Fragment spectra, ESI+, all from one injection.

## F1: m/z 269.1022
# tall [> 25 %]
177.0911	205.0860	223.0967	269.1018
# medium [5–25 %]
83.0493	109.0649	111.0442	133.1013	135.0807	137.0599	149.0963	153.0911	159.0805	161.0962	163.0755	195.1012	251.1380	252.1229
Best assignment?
Ion C13H17O6+, likely [M+H]+ of C13H16O6; structure open. Confidence 0.88. It comes off at 217 s.
Fragment ions: 83.0493 = C5H7O+ loss of C8H10O5 | 109.0649 = C7H9O+ loss of C6H8O5 | 111.0442 = C6H7O2+ loss of C7H10O4 | 133.1013 = C10H13+ loss of C3H4O6 | 135.0807 = C9H11O+ loss of C4H6O5 | 137.0599 = C8H9O2+ loss of C5H8O4 | 149.0963 = C10H13O+ loss of C3H4O5 | 153.0911 = C9H13O2+ loss of C4H4O4 | 159.0805 = C11H11O+ loss of C2H6O5 | 161.0962 = C11H13O+ loss of C2H4O5 | 163.0755 = C10H11O2+ loss of C3H6O4 | 177.0911 = C11H13O2+ loss of C2H4O4 | 195.1012 = C11H15O3+ loss of C2H2O3 | 205.0860 = C12H13O3+ loss of CH2O2 + H2O | 223.0967 = C12H15O4+ loss of CH2O2 | 269.1018 = C13H17O6+ precursor

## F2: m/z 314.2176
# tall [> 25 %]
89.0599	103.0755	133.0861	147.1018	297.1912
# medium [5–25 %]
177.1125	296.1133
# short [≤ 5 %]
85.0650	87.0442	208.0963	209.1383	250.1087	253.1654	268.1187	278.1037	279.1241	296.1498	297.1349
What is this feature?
Ion C13H32NO7+, likely [M+NH4]+ of C13H28O7; structure open. Confidence 0.99. It comes off at 218 s.
Fragment ions: 89.0599 = C4H9O2+ | 103.0755 = C5H11O2+ | 133.0861 = C6H13O3+ loss of C7H19NO4 | 147.1018 = C7H15O3+ loss of C6H17NO4 | 297.1912 = C13H29O7+ loss of NH3
Candidates for C13H28O7 [M+NH4]+, with the chance of each: 0.46 hexaethylene glycol monomethyl ether, COCCOCCOCCOCCOCCOCCO | 0.54 something else

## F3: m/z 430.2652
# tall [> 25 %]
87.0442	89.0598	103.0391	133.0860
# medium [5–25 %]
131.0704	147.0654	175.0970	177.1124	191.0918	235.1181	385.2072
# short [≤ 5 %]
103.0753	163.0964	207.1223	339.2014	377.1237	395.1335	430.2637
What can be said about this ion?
Ion C18H40NO10+, likely [M+NH4]+ of C18H36O10; structure open. Confidence 0.92. It comes off at 219 s.
Fragment ions: 87.0442 = C4H7O2+ | 89.0598 = C4H9O2+ | 103.0391 = C4H7O3+ | 103.0753 = C5H11O2+ | 131.0704 = C6H11O3+ | 133.0860 = C6H13O3+ | 147.0654 = C6H11O4+ | 163.0964 = C7H15O4+ | 175.0970 = C8H15O4+ | 177.1124 = C8H17O4+ | 191.0918 = C8H15O5+ | 207.1223 = C9H19O5+ | 235.1181 = C10H19O6+ loss of C8H21NO4 | 339.2014 = C15H31O8+ loss of C3H9NO2 | 385.2072 = C16H33O10+ loss of C2H7N | 430.2637 = C18H40NO10+ precursor

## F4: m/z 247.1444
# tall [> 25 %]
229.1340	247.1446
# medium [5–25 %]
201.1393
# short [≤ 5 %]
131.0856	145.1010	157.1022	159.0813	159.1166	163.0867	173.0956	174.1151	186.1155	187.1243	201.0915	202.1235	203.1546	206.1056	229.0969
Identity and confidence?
The ion is C14H19N2O2+. Confidence 1.00. It comes off at 221 s.
Fragment ions: 201.1393 = C13H17N2+ loss of CH2O2 | 203.1546 = C13H19N2+ loss of CO2 | 229.1340 = C14H17N2O+ loss of H2O | 247.1446 = C14H19N2O2+ precursor

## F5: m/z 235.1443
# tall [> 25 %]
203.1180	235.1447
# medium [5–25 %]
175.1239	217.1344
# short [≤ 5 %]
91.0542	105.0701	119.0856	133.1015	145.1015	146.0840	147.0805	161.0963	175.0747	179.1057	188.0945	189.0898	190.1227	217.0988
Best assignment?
Ion C13H19N2O2+, likely [M+H]+ of C13H18N2O2; structure open. Confidence 0.73. It comes off at 223 s.
Fragment ions: 175.1239 = C11H15N2+ loss of C2H4O2 | 203.1180 = C12H15N2O+ loss of CH4O | 217.1344 = C13H17N2O+ loss of H2O | 235.1447 = C13H19N2O2+ precursor

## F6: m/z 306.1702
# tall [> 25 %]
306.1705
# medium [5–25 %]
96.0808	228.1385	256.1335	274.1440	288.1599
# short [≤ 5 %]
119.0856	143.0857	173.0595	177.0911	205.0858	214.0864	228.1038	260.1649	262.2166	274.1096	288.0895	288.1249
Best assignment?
Ion C17H24NO4+, likely [M+H]+ of C17H23NO4; structure open. Confidence 0.88. It comes off at 227 s.
Fragment ions: 96.0808 = C6H10N+ | 119.0856 = C9H11+ loss of C8H13NO4 | 143.0857 = C11H11+ loss of C6H13NO4 | 173.0595 = C11H9O2+ loss of C6H15NO2 | 177.0911 = C11H13O2+ loss of C6H11NO2 | 205.0858 = C12H13O3+ loss of C5H11NO | 228.1385 = C15H18NO+ loss of C2H6O3 | 256.1335 = C16H18NO2+ loss of CH6O2 | 260.1649 = C16H22NO2+ loss of CH2O2 | 274.1440 = C16H20NO3+ loss of CH4O | 288.1599 = C17H22NO3+ loss of H2O | 306.1705 = C17H24NO4+ precursor

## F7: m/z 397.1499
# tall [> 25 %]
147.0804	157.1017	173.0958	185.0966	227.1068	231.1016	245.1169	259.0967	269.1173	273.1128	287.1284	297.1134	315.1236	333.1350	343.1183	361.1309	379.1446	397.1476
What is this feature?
Ion C19H25O9+, likely [M+H]+ of C19H24O9; structure open. Confidence 0.94. It comes off at 228 s.
Fragment ions: 147.0804 = C10H11O+ | 157.1017 = C12H13+ | 173.0958 = C12H13O+ | 185.0966 = C13H13O+ | 227.1068 = C15H15O2+ loss of C4H10O7 | 231.1016 = C14H15O3+ loss of C5H10O6 | 245.1169 = C15H17O3+ loss of C4H8O6 | 259.0967 = C15H15O4+ loss of C4H10O5 | 269.1173 = C17H17O3+ loss of C2H8O6 | 273.1128 = C16H17O4+ loss of C3H8O5 | 287.1284 = C17H19O4+ loss of C2H6O5 | 315.1236 = C18H19O5+ loss of CH6O4 | 343.1183 = C19H19O6+ loss of 3 H2O | 397.1476 = C19H25O9+ precursor

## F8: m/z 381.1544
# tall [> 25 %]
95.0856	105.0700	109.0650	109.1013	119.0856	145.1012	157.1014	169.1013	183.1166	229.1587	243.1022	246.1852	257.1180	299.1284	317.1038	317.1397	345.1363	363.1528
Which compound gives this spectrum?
Ion C19H25O8+, likely [M+H]+ of C19H24O8; structure open. Confidence 0.96. It comes off at 229 s.
Fragment ions: 95.0856 = C7H11+ | 105.0700 = C8H9+ | 109.0650 = C7H9O+ | 109.1013 = C8H13+ | 119.0856 = C9H11+ | 145.1012 = C11H13+ | 157.1014 = C12H13+ | 169.1013 = C13H13+ | 183.1166 = C14H15+ loss of C5H10O8 | 229.1587 = C16H21O+ loss of C3H4O7 | 243.1022 = C15H15O3+ loss of C4H10O5 | 257.1180 = C16H17O3+ loss of C3H8O5 | 299.1284 = C18H19O4+ loss of CH6O4

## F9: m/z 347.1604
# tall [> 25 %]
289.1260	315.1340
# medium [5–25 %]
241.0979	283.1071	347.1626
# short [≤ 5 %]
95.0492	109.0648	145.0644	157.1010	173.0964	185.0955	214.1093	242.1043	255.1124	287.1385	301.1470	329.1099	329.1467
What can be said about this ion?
Ion C18H23N2O5+, likely [M+H]+ of C18H22N2O5; structure open. Confidence 0.91. It comes off at 233 s.
Fragment ions: 241.0979 = C14H13N2O2+ loss of C4H10O3 | 255.1124 = C15H15N2O2+ loss of C3H8O3 | 283.1071 = C16H15N2O3+ loss of C2H8O2 | 315.1340 = C17H19N2O4+ loss of CH4O | 347.1626 = C18H23N2O5+ precursor

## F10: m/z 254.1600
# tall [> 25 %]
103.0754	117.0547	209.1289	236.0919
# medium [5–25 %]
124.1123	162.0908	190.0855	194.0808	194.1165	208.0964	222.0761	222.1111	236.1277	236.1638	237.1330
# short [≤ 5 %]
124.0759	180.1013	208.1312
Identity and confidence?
Ion C10H24NO6+, likely [M+NH4]+ of C10H20O6; structure open. Confidence 0.98. It comes off at 235 s.
Fragment ions: 103.0754 = C5H11O2+ loss of C5H13NO4 | 117.0547 = C5H9O3+ loss of C5H15NO3 | 237.1330 = C10H21O6+ loss of NH3
Candidates for C10H20O6 [M+NH4]+, with the chance of each: 0.18 methyl 2-[2-[2-(2-methoxyethoxy)ethoxy]ethoxy]acetate, COCCOCCOCCOCC(=O)OC | 0.08 2-[2-(2-methoxyethoxy)ethoxy]ethyl 2-methoxyacetate, COCCOCCOCCOC(=O)COC | 0.74 something else

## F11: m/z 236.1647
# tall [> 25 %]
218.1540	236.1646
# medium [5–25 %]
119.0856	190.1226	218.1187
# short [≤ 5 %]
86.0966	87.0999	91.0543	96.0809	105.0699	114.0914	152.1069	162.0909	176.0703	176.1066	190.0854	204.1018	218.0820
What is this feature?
The ion is C14H22NO2+. Confidence 1.00. It comes off at 235 s.
Fragment ions: 86.0966 = C5H12N+ loss of C9H10O2 | 91.0543 = C7H7+ loss of C7H15NO2 | 96.0809 = C6H10N+ loss of C8H12O2 | 105.0699 = C8H9+ loss of C6H13NO2 | 114.0914 = C6H12NO+ loss of C8H10O | 119.0856 = C9H11+ loss of C5H11NO2 | 152.1069 = C9H14NO+ loss of C5H8O | 162.0909 = C10H12NO+ loss of C4H10O | 176.1066 = C11H14NO+ loss of C3H8O | 190.1226 = C12H16NO+ loss of C2H6O | 218.1540 = C14H20NO+ loss of H2O | 236.1646 = C14H22NO2+ precursor

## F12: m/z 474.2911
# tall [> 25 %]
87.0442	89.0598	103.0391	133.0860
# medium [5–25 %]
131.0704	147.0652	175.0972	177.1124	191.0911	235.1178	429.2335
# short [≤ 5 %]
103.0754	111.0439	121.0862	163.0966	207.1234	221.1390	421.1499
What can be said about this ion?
Ion C20H44NO11+, likely [M+NH4]+ of C20H40O11; structure open. Confidence 0.97. It comes off at 236 s.
Fragment ions: 87.0442 = C4H7O2+ | 89.0598 = C4H9O2+ | 103.0391 = C4H7O3+ | 131.0704 = C6H11O3+ | 133.0860 = C6H13O3+ | 147.0652 = C6H11O4+ | 175.0972 = C8H15O4+ | 177.1124 = C8H17O4+ | 191.0911 = C8H15O5+ | 207.1234 = C9H19O5+ | 235.1178 = C10H19O6+ | 429.2335 = C18H37O11+ loss of C2H7N
Candidates for C20H40O11 [M+NH4]+, with the chance of each: 0.19 CCOC(=O)COCCOCCOCCOCCOCCOCCOCCOCCO (in silico) | 0.81 something else

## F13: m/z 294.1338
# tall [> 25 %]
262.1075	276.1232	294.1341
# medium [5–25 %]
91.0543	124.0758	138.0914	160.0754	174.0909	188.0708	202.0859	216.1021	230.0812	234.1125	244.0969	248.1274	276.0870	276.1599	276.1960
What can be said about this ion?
The ion is C15H20NO5+. Confidence 1.00. It comes off at 240 s.
Fragment ions: 91.0543 = C7H7+ | 124.0758 = C7H10NO+ loss of C8H10O4 | 138.0914 = C8H12NO+ loss of C7H8O4 | 160.0754 = C10H10NO+ loss of C5H10O4 | 174.0909 = C11H12NO+ loss of C4H8O4 | 188.0708 = C11H10NO2+ loss of C4H10O3 | 202.0859 = C12H12NO2+ loss of C3H8O3 | 216.1021 = C13H14NO2+ loss of C2H6O3 | 230.0812 = C13H12NO3+ loss of C2H8O2 | 234.1125 = C13H16NO3+ loss of C2H4O2 | 244.0969 = C14H14NO3+ loss of CH6O2 | 248.1274 = C14H18NO3+ loss of CH2O2 | 262.1075 = C14H16NO4+ loss of CH4O | 276.1232 = C15H18NO4+ loss of H2O | 294.1341 = C15H20NO5+ precursor

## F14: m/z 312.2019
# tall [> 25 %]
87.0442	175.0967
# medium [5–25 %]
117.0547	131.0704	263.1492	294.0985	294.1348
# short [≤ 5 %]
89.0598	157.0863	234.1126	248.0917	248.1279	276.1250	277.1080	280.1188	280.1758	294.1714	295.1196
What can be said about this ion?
Ion C13H30NO7+, likely [M+NH4]+ of C13H26O7; structure open. Confidence 0.97. It comes off at 241 s.
Fragment ions: 87.0442 = C4H7O2+ | 89.0598 = C4H9O2+ | 117.0547 = C5H9O3+ loss of C8H21NO4 | 131.0704 = C6H11O3+ loss of C7H19NO4 | 263.1492 = C12H23O6+ loss of CH7NO | 280.1758 = C12H26NO6+ loss of CH4O

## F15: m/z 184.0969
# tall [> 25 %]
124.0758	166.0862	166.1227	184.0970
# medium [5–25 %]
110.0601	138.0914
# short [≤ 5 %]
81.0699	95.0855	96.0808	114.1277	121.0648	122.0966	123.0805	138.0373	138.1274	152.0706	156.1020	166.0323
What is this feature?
The ion is C9H14NO3+. Confidence 1.00. It comes off at 242 s.
Fragment ions: 110.0601 = C6H8NO+ loss of C3H6O2 | 124.0758 = C7H10NO+ loss of C2H4O2 | 138.0914 = C8H12NO+ loss of CH2O2 | 166.0862 = C9H12NO2+ loss of H2O | 184.0970 = C9H14NO3+ precursor

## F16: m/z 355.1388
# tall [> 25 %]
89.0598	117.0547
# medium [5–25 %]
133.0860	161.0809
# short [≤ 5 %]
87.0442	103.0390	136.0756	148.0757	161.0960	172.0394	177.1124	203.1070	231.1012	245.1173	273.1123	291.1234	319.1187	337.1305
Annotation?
The ion is C17H23O8+. Confidence 0.96. It comes off at 244 s.
Fragment ions: 89.0598 = C4H9O2+ | 117.0547 = C5H9O3+ | 133.0860 = C6H13O3+ | 161.0809 = C7H13O4+ loss of C10H10O4

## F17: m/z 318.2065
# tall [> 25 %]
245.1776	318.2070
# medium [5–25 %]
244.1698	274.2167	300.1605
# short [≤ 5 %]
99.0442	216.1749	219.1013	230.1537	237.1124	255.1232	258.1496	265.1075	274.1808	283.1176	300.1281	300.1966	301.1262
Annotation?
The ion is C19H28NO3+. Confidence 1.00. It comes off at 248 s.
Fragment ions: 99.0442 = C5H7O2+ | 216.1749 = C15H22N+ loss of C4H6O3 | 219.1013 = C13H15O3+ loss of C6H13N | 230.1537 = C15H20NO+ loss of C4H8O2 | 244.1698 = C16H22NO+ loss of C3H6O2 | 245.1776 = C16H23NO+• | 258.1496 = C16H20NO2+ loss of C3H8O | 274.1808 = C17H24NO2+ loss of C2H4O | 274.2167 = C18H28NO+ loss of CO2 | 300.1966 = C19H26NO2+ loss of H2O | 318.2070 = C19H28NO3+ precursor

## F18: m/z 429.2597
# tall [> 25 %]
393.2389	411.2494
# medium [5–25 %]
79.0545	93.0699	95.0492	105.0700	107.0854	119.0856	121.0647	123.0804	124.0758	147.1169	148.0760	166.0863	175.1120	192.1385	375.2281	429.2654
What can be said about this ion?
Ion C21H37N2O7+, likely [M+H]+ of C21H36N2O7; structure open. Confidence 0.96. It comes off at 250 s.
Fragment ions: 79.0545 = C6H7+ | 93.0699 = C7H9+ | 95.0492 = C6H7O+ | 105.0700 = C8H9+ | 107.0854 = C8H11+ | 119.0856 = C9H11+ | 121.0647 = C8H9O+ | 123.0804 = C8H11O+ | 124.0758 = C7H10NO+ | 147.1169 = C11H15+ | 148.0760 = C9H10NO+ | 166.0863 = C9H12NO2+ | 175.1120 = C12H15O+ | 192.1385 = C12H18NO+ | 375.2281 = C21H31N2O4+ loss of 3 H2O | 393.2389 = C21H33N2O5+ loss of 2 H2O | 411.2494 = C21H35N2O6+ loss of H2O

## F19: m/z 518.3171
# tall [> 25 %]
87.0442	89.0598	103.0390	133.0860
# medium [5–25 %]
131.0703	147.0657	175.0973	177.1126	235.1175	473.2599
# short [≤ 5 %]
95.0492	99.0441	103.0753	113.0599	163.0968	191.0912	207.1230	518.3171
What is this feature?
Ion C22H48NO12+, likely [M+NH4]+ of C22H44O12; structure open. Confidence 0.93. It comes off at 250 s.
Fragment ions: 87.0442 = C4H7O2+ | 89.0598 = C4H9O2+ | 103.0390 = C4H7O3+ | 131.0703 = C6H11O3+ | 133.0860 = C6H13O3+ | 147.0657 = C6H11O4+ | 175.0973 = C8H15O4+ | 177.1126 = C8H17O4+ | 191.0912 = C8H15O5+ | 235.1175 = C10H19O6+ | 473.2599 = C20H41O12+ loss of C2H7N | 518.3171 = C22H48NO12+ precursor
Candidates for C22H44O12 [M+NH4]+, with the chance of each: 0.20 CCOC(=O)COCCOCCOCCOCCOCCOCCOCCOCCOCCO (in silico) | 0.03 COC(=O)CCOCCOCCOCCOCCOCCOCCOCCOCCOCCO | 0.77 something else

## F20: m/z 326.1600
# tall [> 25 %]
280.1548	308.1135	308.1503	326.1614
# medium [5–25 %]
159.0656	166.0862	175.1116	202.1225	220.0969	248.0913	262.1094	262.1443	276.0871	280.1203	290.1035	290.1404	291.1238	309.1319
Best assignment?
The ion is C16H24NO6+. Confidence 1.00. It comes off at 252 s.
Fragment ions: 159.0656 = C7H11O4+ loss of C9H13NO2 | 166.0862 = C9H12NO2+ loss of C7H12O4 | 175.1116 = C12H15O+ loss of C4H9NO5 | 202.1225 = C13H16NO+ loss of C3H8O5 | 220.0969 = C12H14NO3+ loss of C4H10O3 | 248.0913 = C13H14NO4+ loss of C3H10O2 | 262.1443 = C15H20NO3+ loss of CH2O2 + H2O | 280.1548 = C15H22NO4+ loss of CH2O2 | 291.1238 = C16H19O5+ loss of H2O + NH3 | 308.1503 = C16H22NO5+ loss of H2O | 326.1614 = C16H24NO6+ precursor

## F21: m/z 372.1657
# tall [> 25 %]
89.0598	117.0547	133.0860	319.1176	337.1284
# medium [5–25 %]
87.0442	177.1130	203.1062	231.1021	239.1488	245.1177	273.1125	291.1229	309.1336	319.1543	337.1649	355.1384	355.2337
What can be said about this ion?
The ion is C17H26NO8+. Confidence 0.95. It comes off at 253 s.
Fragment ions: 87.0442 = C4H7O2+ | 89.0598 = C4H9O2+ | 117.0547 = C5H9O3+ | 133.0860 = C6H13O3+ | 177.1130 = C8H17O4+ loss of C9H9NO4 | 203.1062 = C13H15O2+ loss of C4H11NO6 | 231.1021 = C14H15O3+ loss of C3H11NO5 | 245.1177 = C15H17O3+ loss of C2H9NO5 | 273.1125 = C16H17O4+ loss of CH9NO4 | 291.1229 = C16H19O5+ loss of CH7NO3 | 309.1336 = C16H21O6+ loss of CH5NO2 | 319.1176 = C17H19O6+ loss of 2 H2O + NH3 | 337.1284 = C17H21O7+ loss of H2O + NH3 | 355.1384 = C17H23O8+ loss of NH3

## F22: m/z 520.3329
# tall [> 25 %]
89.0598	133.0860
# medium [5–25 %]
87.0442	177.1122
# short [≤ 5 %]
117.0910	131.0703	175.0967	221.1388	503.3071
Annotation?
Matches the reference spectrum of undecaethylene glycol. Formula C22H46O12, ion [M+NH4]+, structure OCCOCCOCCOCCOCCOCCOCCOCCOCCOCCOCCO. It comes off at 257 s.
Fragment ions: 87.0442 = C4H7O2+ | 89.0598 = C4H9O2+ | 131.0703 = C6H11O3+ | 133.0860 = C6H13O3+ | 175.0967 = C8H15O4+ | 177.1122 = C8H17O4+ | 221.1388 = C10H21O5+ | 503.3071 = C22H47O12+ loss of NH3

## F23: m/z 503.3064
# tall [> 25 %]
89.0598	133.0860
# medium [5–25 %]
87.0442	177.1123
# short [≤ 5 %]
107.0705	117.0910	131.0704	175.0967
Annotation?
C22H46O12, seen as [M+H]+. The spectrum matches undecaethylene glycol, OCCOCCOCCOCCOCCOCCOCCOCCOCCOCCOCCO (MSI level 2). It comes off at 257 s.
Fragment ions: 87.0442 = C4H7O2+ | 89.0598 = C4H9O2+ | 107.0705 = C4H11O3+ | 117.0910 = C6H13O2+ | 131.0704 = C6H11O3+ | 133.0860 = C6H13O3+ | 175.0967 = C8H15O4+ | 177.1123 = C8H17O4+

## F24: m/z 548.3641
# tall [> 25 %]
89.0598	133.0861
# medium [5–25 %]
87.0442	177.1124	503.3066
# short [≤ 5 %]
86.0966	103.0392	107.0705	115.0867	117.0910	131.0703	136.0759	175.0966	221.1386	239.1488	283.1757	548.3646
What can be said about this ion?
Ion C24H54NO12+, likely [M+NH4]+ of C24H50O12; structure open. Confidence 0.95. It comes off at 257 s.
Fragment ions: 87.0442 = C4H7O2+ | 89.0598 = C4H9O2+ | 133.0861 = C6H13O3+ | 177.1124 = C8H17O4+ | 503.3066 = C22H47O12+ loss of C2H7N | 548.3646 = C24H54NO12+ precursor
Candidates for C24H50O12 [M+NH4]+, with the chance of each: 0.13 CCOCCOCCOCCOCCOCCOCCOCCOCCOCCOCCOCCO (in silico) | 0.87 something else

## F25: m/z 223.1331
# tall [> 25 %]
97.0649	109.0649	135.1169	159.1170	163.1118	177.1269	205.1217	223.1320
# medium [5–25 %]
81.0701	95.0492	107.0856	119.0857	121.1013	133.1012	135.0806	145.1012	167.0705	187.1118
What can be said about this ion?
The ion is C13H19O3+. Confidence 1.00. It comes off at 261 s.
Fragment ions: 81.0701 = C6H9+ loss of C7H10O3 | 95.0492 = C6H7O+ loss of C7H12O2 | 97.0649 = C6H9O+ loss of C7H10O2 | 107.0856 = C8H11+ loss of C5H8O3 | 109.0649 = C7H9O+ loss of C6H10O2 | 119.0857 = C9H11+ loss of C4H8O3 | 121.1013 = C9H13+ loss of C4H6O3 | 133.1012 = C10H13+ loss of C3H6O3 | 135.0806 = C9H11O+ loss of C4H8O2 | 135.1169 = C10H15+ loss of C3H4O3 | 145.1012 = C11H13+ loss of C2H6O3 | 159.1170 = C12H15+ loss of CH2O2 + H2O | 163.1118 = C11H15O+ loss of C2H4O2 | 167.0705 = C9H11O3+ loss of C4H8 | 177.1269 = C12H17O+ loss of CH2O2 | 187.1118 = C13H15O+ loss of 2 H2O | 205.1217 = C13H17O2+ loss of H2O | 223.1320 = C13H19O3+ precursor

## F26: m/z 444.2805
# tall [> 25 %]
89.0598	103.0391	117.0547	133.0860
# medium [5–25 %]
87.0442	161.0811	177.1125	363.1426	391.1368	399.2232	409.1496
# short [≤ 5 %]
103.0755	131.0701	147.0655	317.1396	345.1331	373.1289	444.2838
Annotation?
Ion C19H42NO10+, likely [M+NH4]+ of C19H38O10; structure open. Confidence 0.91. It comes off at 262 s.
Fragment ions: 87.0442 = C4H7O2+ | 89.0598 = C4H9O2+ | 103.0391 = C4H7O3+ | 117.0547 = C5H9O3+ | 131.0701 = C6H11O3+ | 133.0860 = C6H13O3+ | 161.0811 = C7H13O4+ | 177.1125 = C8H17O4+ | 399.2232 = C17H35O10+ loss of C2H7N | 444.2838 = C19H42NO10+ precursor

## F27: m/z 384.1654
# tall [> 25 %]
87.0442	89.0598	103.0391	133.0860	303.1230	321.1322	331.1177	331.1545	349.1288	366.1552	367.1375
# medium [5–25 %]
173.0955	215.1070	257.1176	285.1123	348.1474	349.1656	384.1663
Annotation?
The ion is C18H26NO8+. Confidence 1.00. It comes off at 264 s.
Fragment ions: 87.0442 = C4H7O2+ | 89.0598 = C4H9O2+ | 103.0391 = C4H7O3+ | 133.0860 = C6H13O3+ | 173.0955 = C12H13O+ | 215.1070 = C14H15O2+ loss of C4H11NO6 | 257.1176 = C16H17O3+ loss of C2H9NO5 | 285.1123 = C17H17O4+ loss of CH9NO4 | 303.1230 = C17H19O5+ loss of CH7NO3 | 331.1177 = C18H19O6+ loss of 2 H2O + NH3 | 349.1288 = C18H21O7+ loss of H2O + NH3 | 366.1552 = C18H24NO7+ loss of H2O | 384.1663 = C18H26NO8+ precursor

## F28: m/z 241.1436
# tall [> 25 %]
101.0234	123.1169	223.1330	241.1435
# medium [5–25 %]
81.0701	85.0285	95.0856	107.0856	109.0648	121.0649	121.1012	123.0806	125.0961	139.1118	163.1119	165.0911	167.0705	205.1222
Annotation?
Ion C13H21O4+, likely [M+H]+ of C13H20O4; structure open. Confidence 0.95. It comes off at 264 s.
Fragment ions: 81.0701 = C6H9+ loss of C7H12O4 | 85.0285 = C4H5O2+ loss of C9H16O2 | 95.0856 = C7H11+ loss of C6H10O4 | 101.0234 = C4H5O3+ loss of C9H16O | 107.0856 = C8H11+ loss of C5H10O4 | 109.0648 = C7H9O+ loss of C6H12O3 | 121.0649 = C8H9O+ loss of C5H12O3 | 121.1012 = C9H13+ loss of C4H8O4 | 123.0806 = C8H11O+ loss of C5H10O3 | 123.1169 = C9H15+ loss of C4H6O4 | 125.0961 = C8H13O+ loss of C5H8O3 | 139.1118 = C9H15O+ loss of C4H6O3 | 163.1119 = C11H15O+ loss of C2H6O3 | 165.0911 = C10H13O2+ loss of C3H8O2 | 167.0705 = C9H11O3+ loss of C4H10O | 205.1222 = C13H17O2+ loss of 2 H2O | 223.1330 = C13H19O3+ loss of H2O | 241.1435 = C13H21O4+ precursor

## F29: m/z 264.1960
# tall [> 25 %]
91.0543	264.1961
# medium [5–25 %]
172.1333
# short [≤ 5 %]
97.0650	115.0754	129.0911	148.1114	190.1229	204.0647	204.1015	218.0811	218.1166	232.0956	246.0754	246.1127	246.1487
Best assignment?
Ion C16H26NO2+, likely [M]+ of C16H26NO2; structure open. Confidence 0.92. It comes off at 265 s.
Fragment ions: 91.0543 = C7H7+ loss of C9H19NO2 | 129.0911 = C7H13O2+ loss of C9H13N | 172.1333 = C9H18NO2+ loss of C7H8 | 264.1961 = C16H26NO2+ precursor
Candidates, with the chance of each: 0.21 COC(=O)CCCCC[N+](C)(C)Cc1ccccc1 as [M]+ (in silico) | 0.09 methyl 6-[benzyl(ethyl)amino]hexanoate, CCN(CCCCCC(=O)OC)Cc1ccccc1 as [M+H]+ | 0.70 something else

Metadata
Source given for the study: environmental samples
Instrument: Q Exactive
Sample: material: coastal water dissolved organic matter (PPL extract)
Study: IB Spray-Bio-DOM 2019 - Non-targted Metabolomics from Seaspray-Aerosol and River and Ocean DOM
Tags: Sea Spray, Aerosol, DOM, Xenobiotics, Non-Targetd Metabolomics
